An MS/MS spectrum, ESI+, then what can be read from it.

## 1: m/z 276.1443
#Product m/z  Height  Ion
84.9599  13
86.0966  72  C5H12N+
88.0395  27  C3H6NO2+
97.0285  17  C5H5O2+
98.0602  14  C5H8NO+
132.1021  24  C6H14NO2+
134.0328  18
143.0020  23
143.0582  15
161.0123  32
161.0683  15
177.0074  11
205.0022  12
212.1284  28  C11H18NO3+
223.0129  18
230.1390  91  C11H20NO4+
231.1429  12
234.0649  18
248.1497  20  C11H22NO5+
258.1339  100  C12H20NO5+
259.1371  12
276.1445  80  C12H22NO6+ precursor
Result: Composition C12H22NO6+; not identified further. Likely class: Carboxylic acids and derivatives. Estimated probability 0.97. Eluted at 1.0 min.

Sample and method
Organism: Rattus norvegicus
MS platform: Q Exactive
This injection: sex: male
Title: Nicotine Feeding Response Metabolomics
Keywords: nicotine, untargetted metabolomics
Repository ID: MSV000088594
